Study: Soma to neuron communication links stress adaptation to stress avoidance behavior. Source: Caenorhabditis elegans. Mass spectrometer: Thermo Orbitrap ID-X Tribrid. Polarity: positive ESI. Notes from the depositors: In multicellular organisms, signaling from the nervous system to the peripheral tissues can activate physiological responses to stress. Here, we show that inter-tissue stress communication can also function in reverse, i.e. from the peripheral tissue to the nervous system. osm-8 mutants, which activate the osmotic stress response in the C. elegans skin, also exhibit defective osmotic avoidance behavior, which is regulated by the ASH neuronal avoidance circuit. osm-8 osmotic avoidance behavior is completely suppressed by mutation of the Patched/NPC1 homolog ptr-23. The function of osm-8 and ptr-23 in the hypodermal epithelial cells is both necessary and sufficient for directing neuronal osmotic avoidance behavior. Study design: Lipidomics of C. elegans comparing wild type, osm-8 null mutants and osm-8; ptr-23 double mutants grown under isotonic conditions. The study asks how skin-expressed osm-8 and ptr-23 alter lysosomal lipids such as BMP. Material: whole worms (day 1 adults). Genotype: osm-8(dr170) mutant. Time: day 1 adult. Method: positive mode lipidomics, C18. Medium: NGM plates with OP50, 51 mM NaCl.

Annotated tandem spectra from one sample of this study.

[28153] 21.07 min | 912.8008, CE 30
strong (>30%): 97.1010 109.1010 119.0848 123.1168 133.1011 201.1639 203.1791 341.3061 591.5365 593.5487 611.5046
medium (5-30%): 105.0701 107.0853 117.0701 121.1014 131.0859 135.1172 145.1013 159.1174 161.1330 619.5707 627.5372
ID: Composition C58H106NO6+; not identified further. Likely class: Glycerolipids. Confidence 0.99.
Fragment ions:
  m/z 97.1010 C7H13+
  m/z 105.0701 C8H9+
  m/z 107.0853 C8H11+
  m/z 109.1010 C8H13+
  m/z 117.0701 C9H9+
  m/z 119.0848 C9H11+
  m/z 121.1014 C9H13+
  m/z 123.1168 C9H15+
  m/z 131.0859 C10H11+
  m/z 133.1011 C10H13+
  m/z 135.1172 C10H15+
  m/z 145.1013 C11H13+
  m/z 159.1174 C12H15+
  m/z 161.1330 C12H17+
  m/z 201.1639 C15H21+
  m/z 203.1791 C15H23+
  m/z 591.5365 C41H69NO+•
  m/z 593.5487 C38H73O4+

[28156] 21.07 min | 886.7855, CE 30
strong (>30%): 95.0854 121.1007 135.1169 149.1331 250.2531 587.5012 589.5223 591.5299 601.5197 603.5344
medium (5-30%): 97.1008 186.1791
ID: Composition C56H104NO6+; not identified further. Likely class: Glycerolipids. Confidence 1.00.
Fragment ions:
  m/z 95.0854 C7H11+
  m/z 97.1008 C7H13+
  m/z 121.1007 C9H13+
  m/z 135.1169 C10H15+
  m/z 149.1331 C11H17+
  m/z 250.2531 C17H32N+
  m/z 587.5012 C38H67O4+
  m/z 601.5197 C39H69O4+
  m/z 603.5344 C39H71O4+

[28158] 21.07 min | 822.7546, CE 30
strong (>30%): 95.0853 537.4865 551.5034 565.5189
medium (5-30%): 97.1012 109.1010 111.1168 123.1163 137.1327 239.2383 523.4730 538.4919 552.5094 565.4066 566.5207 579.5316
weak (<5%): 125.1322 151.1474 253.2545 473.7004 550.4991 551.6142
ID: Best ion formula, uncertain: C51H100NO6+.
Fragment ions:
  m/z 95.0853 C7H11+
  m/z 97.1012 C7H13+
  m/z 109.1010 C8H13+
  m/z 111.1168 C8H15+
  m/z 123.1163 C9H15+
  m/z 125.1322 C9H17+
  m/z 137.1327 C10H17+
  m/z 151.1474 C11H19+
  m/z 537.4865 C34H65O4+
  m/z 551.5034 C35H67O4+
  m/z 565.5189 C36H69O4+

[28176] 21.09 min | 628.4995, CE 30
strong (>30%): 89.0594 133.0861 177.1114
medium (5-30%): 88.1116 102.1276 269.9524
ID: Composition C32H70NO10+; not identified further. Likely class: Organooxygen compounds. Confidence 0.96.
Fragment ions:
  m/z 89.0594 C4H9O2+
  m/z 133.0861 C6H13O3+
  m/z 177.1114 C8H17O4+

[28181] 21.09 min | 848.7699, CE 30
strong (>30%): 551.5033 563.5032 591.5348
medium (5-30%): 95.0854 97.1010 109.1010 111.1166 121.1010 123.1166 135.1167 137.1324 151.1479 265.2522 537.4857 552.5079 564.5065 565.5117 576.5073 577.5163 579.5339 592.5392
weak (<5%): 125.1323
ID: Ion C53H102NO6+, likely [M+NH4]+ of C53H98O6; structure open. Likely class: Glycerolipids. Confidence 0.99.
Fragment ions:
  m/z 95.0854 C7H11+
  m/z 97.1010 C7H13+
  m/z 109.1010 C8H13+
  m/z 111.1166 C8H15+
  m/z 121.1010 C9H13+
  m/z 123.1166 C9H15+
  m/z 125.1323 C9H17+
  m/z 135.1167 C10H15+
  m/z 137.1324 C10H17+
  m/z 151.1479 C11H19+
  m/z 265.2522 C18H33O+
  m/z 537.4857 C34H65O4+
  m/z 551.5033 C35H67O4+
  m/z 563.5032 C36H67O4+
  m/z 579.5339 C37H71O4+
  m/z 591.5348 C38H71O4+

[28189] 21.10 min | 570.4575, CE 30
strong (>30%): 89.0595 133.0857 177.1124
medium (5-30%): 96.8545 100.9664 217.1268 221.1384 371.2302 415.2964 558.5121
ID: Ion C29H64NO9+, likely [M+NH4]+ of C29H60O9; structure open. Confidence 0.94.
Structure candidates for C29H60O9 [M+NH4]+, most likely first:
  CCCCCCCCCCCC(C)OCCOCCOCCOCCOCCOCCOCCOCCO (0.26)
  CCCCCCCCCCCCCOCCOCCOCCOCCOCCOCCOCCOCCO (0.14)
  CCCCCCCCCCC(CC)OCCOCCOCCOCCOCCOCCOCCOCCO (in silico) (0.04)
  CCCCCCC(CCCCCC)OCCOCCOCCOCCOCCOCCOCCOCCO (in silico) (0.03)
  none of these (0.53)
Fragment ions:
  m/z 89.0595 C4H9O2+
  m/z 133.0857 C6H13O3+
  m/z 177.1124 C8H17O4+
  m/z 221.1384 C10H21O5+

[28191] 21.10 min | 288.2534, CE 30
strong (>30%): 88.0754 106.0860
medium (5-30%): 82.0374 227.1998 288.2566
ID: Lauryl diethanolamide, CCCCCCCCCCCC(=O)N(CCO)CCO or a close isomer (C16H33NO3, [M+H]+). Confidence 0.99.
Structure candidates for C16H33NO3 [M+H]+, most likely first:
  Lauryl diethanolamide, CCCCCCCCCCCC(=O)N(CCO)CCO (0.16)
  none of these (0.84)
Fragment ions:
  m/z 88.0754 C4H10NO+
  m/z 106.0860 C4H12NO2+
  m/z 227.1998 C14H27O2+ (C2H7NO lost)

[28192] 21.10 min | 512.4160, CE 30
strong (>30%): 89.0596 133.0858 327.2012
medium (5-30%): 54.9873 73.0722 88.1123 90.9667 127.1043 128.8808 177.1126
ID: Ion C26H58NO8+, likely [M+NH4]+ of C26H54O8; structure open. Confidence 0.94.
Structure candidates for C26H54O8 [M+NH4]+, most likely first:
  Dodecylheptaglycol, CCCCCCCCCCCCOCCOCCOCCOCCOCCOCCOCCO (0.30)
  CCCCCCCCCCC(C)OCCOCCOCCOCCOCCOCCOCCO (in silico) (0.05)
  none of these (0.65)
Fragment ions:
  m/z 89.0596 C4H9O2+
  m/z 133.0858 C6H13O3+
  m/z 177.1126 C8H17O4+
  m/z 327.2012 C14H31O8+

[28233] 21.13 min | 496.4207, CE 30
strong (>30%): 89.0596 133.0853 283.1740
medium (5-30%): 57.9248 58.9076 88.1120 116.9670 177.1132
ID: Composition C26H58NO7+; not identified further. Confidence 0.92.
Fragment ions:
  m/z 283.1740 C12H27O7+

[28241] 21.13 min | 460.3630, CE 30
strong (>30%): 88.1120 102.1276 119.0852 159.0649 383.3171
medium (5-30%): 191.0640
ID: Composition C25H50NO6+; not identified further. Confidence 0.96.
Fragment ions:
  m/z 119.0852 C9H11+
  m/z 159.0649 C7H11O4+

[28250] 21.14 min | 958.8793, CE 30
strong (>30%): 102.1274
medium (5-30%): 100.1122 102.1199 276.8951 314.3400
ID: Composition C61H116NO6+; not identified further. Likely class: Glycerolipids. Confidence 0.96.

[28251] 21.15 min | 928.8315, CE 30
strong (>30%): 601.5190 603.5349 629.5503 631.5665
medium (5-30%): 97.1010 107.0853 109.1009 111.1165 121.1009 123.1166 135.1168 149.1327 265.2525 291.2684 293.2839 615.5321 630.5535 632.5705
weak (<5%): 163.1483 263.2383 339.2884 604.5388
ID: [M+NH4]+ of TG 56:4, C59H106O6 (rule-based lipid annotation). Sum composition; the individual chains are not resolved.
Fragment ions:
  m/z 97.1010 C7H13+
  m/z 107.0853 C8H11+
  m/z 109.1009 C8H13+
  m/z 111.1165 C8H15+
  m/z 121.1009 C9H13+
  m/z 123.1166 C9H15+
  m/z 135.1168 C10H15+
  m/z 149.1327 C11H17+
  m/z 163.1483 C12H19+
  m/z 265.2525 C18H33O+
  m/z 291.2684 C20H35O+
  m/z 293.2839 C20H37O+
  m/z 339.2884 C21H39O3+
  m/z 601.5190 C39H69O4+
  m/z 603.5349 C39H71O4+
  m/z 615.5321 C40H71O4+
  m/z 629.5503 C41H73O4+
  m/z 631.5665 C41H75O4+

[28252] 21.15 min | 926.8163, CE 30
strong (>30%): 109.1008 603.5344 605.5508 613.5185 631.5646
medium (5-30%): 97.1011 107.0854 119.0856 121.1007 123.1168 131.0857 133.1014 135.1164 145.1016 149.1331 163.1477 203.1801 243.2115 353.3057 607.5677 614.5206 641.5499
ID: Ion C59H108NO6+, likely [M+NH4]+ of C59H104O6; structure open. Likely class: Glycerolipids. Confidence 0.99.
Fragment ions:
  m/z 97.1011 C7H13+
  m/z 107.0854 C8H11+
  m/z 109.1008 C8H13+
  m/z 119.0856 C9H11+
  m/z 121.1007 C9H13+
  m/z 123.1168 C9H15+
  m/z 131.0857 C10H11+
  m/z 133.1014 C10H13+
  m/z 135.1164 C10H15+
  m/z 145.1016 C11H13+
  m/z 149.1331 C11H17+
  m/z 163.1477 C12H19+
  m/z 603.5344 C39H71O4+
  m/z 605.5508 C39H73O4+
  m/z 613.5185 C40H69O4+
  m/z 631.5646 C41H75O4+
  m/z 641.5499 C42H73O4+

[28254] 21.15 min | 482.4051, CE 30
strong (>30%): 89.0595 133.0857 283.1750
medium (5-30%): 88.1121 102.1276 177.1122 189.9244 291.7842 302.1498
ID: Ion C25H56NO7+, likely [M+NH4]+ of C25H52O7; structure open. Likely class: Organooxygen compounds. Confidence 0.93.
Structure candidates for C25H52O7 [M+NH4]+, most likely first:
  CCCCCCCCCCCCCOCCOCCOCCOCCOCCOCCO (0.28)
  CCCCCCCCCCCC(C)OCCOCCOCCOCCOCCOCCO (in silico) (0.06)
  none of these (0.66)
Fragment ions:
  m/z 283.1750 C12H27O7+

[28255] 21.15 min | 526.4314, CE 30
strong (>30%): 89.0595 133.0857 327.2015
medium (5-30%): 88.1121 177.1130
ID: Ion C27H60NO8+, likely [M+NH4]+ of C27H56O8; structure open. Likely class: Organooxygen compounds. Confidence 0.98.
Structure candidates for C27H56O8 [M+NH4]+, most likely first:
  CCCCCCCCCCCCCOCCOCCOCCOCCOCCOCCOCCO (0.19)
  CCCCCCCCCCCC(C)OCCOCCOCCOCCOCCOCCOCCO (in silico) (0.10)
  none of these (0.71)
Fragment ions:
  m/z 327.2015 C14H31O8+

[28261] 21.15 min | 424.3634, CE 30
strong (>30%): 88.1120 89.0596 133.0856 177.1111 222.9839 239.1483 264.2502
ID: Composition C22H50NO6+; not identified further. Confidence 0.98.
Fragment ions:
  m/z 239.1483 C10H23O6+

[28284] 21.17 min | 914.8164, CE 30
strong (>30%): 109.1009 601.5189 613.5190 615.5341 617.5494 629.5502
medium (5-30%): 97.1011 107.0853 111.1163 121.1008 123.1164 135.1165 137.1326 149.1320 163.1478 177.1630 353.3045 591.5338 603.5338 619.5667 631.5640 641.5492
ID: Level 3: TG 55:4 | C58H104O6 | [M+NH4]+.
Fragment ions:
  m/z 97.1011 C7H13+
  m/z 107.0853 C8H11+
  m/z 109.1009 C8H13+
  m/z 111.1163 C8H15+
  m/z 121.1008 C9H13+
  m/z 123.1164 C9H15+
  m/z 135.1165 C10H15+
  m/z 137.1326 C10H17+
  m/z 149.1320 C11H17+
  m/z 163.1478 C12H19+
  m/z 177.1630 C13H21+
  m/z 353.3045 C22H41O3+
  m/z 591.5338 C38H71O4+
  m/z 601.5189 C39H69O4+
  m/z 603.5338 C39H71O4+
  m/z 613.5190 C40H69O4+
  m/z 615.5341 C40H71O4+
  m/z 617.5494 C40H73O4+
  m/z 619.5667 C40H75O4+
  m/z 629.5502 C41H73O4+
  m/z 631.5640 C41H75O4+
  m/z 641.5492 C42H73O4+

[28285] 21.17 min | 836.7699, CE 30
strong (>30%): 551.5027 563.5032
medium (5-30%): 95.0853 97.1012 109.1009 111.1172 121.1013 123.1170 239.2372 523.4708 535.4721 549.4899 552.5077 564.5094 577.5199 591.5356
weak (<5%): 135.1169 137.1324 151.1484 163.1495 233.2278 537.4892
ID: Level 3: TG 49:1 | C52H98O6 | [M+NH4]+. Only the total of carbons and double bonds is known.
Fragment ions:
  m/z 95.0853 C7H11+
  m/z 97.1012 C7H13+
  m/z 109.1009 C8H13+
  m/z 111.1172 C8H15+
  m/z 121.1013 C9H13+
  m/z 123.1170 C9H15+
  m/z 135.1169 C10H15+
  m/z 137.1324 C10H17+
  m/z 239.2372 C16H31O+
  m/z 523.4708 C33H63O4+
  m/z 535.4721 C34H63O4+
  m/z 551.5027 C35H67O4+
  m/z 563.5032 C36H67O4+

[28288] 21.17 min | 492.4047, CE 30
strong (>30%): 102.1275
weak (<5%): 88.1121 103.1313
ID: Best ion formula, uncertain: C30H54NO4+. Confidence 0.65.
Fragment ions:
  m/z 102.1275 C6H16N+

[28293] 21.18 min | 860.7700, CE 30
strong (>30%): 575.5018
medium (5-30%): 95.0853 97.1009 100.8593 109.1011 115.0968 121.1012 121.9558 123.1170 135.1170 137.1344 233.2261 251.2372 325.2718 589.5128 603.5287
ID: Lipid: TG 51:3 (C54H98O6, [M+NH4]+). Only the total of carbons and double bonds is known.
Fragment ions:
  m/z 95.0853 C7H11+
  m/z 97.1009 C7H13+
  m/z 109.1011 C8H13+
  m/z 121.1012 C9H13+
  m/z 123.1170 C9H15+
  m/z 135.1170 C10H15+
  m/z 233.2261 C17H29+
  m/z 251.2372 C17H31O+
  m/z 575.5018 C37H67O4+

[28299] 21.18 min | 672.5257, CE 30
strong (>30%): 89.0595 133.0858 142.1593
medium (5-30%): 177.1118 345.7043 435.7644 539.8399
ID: Composition C34H74NO11+; not identified further. Likely class: Organooxygen compounds. Confidence 0.99.
Fragment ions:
  m/z 89.0595 C4H9O2+
  m/z 133.0858 C6H13O3+
  m/z 177.1118 C8H17O4+

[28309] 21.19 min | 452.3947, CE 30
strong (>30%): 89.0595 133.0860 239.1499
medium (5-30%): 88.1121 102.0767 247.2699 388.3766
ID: Composition C24H54NO6+; not identified further. Likely class: Organooxygen compounds. Confidence 0.97.

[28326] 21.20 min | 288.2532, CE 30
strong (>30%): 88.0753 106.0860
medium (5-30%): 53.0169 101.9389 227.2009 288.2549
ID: Lauryl diethanolamide, CCCCCCCCCCCC(=O)N(CCO)CCO or a close isomer (C16H33NO3, [M+H]+). Likely class: Fatty Acyls. Confidence 0.99.
Structure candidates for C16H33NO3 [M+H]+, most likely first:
  Lauryl diethanolamide, CCCCCCCCCCCC(=O)N(CCO)CCO (0.16)
  none of these (0.84)
Fragment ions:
  m/z 88.0753 C4H10NO+
  m/z 106.0860 C4H12NO2+
  m/z 227.2009 C14H27O2+ (C2H7NO lost)
  m/z 288.2549 C16H34NO3+ precursor

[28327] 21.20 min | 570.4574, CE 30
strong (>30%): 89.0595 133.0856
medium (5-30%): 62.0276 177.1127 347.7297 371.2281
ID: Ion C29H64NO9+, likely [M+NH4]+ of C29H60O9; structure open. Likely class: Organooxygen compounds. Confidence 0.95.
Structure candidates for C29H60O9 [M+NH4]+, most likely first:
  CCCCCCCCCCCC(C)OCCOCCOCCOCCOCCOCCOCCOCCO (0.26)
  CCCCCCCCCCCCCOCCOCCOCCOCCOCCOCCOCCOCCO (0.14)
  CCCCCCCCCCC(CC)OCCOCCOCCOCCOCCOCCOCCOCCO (in silico) (0.04)
  CCCCCCC(CCCCCC)OCCOCCOCCOCCOCCOCCOCCOCCO (in silico) (0.03)
  none of these (0.53)
Fragment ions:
  m/z 89.0595 C4H9O2+
  m/z 133.0856 C6H13O3+
  m/z 177.1127 C8H17O4+

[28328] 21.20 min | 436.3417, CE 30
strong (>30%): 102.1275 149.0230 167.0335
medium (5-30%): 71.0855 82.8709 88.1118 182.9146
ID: Composition C26H46NO4+; not identified further. Likely class: Benzene and substituted derivatives. Confidence 1.00.
Fragment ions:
  m/z 71.0855 C5H11+
  m/z 149.0230 C8H5O3+
  m/z 167.0335 C8H7O4+
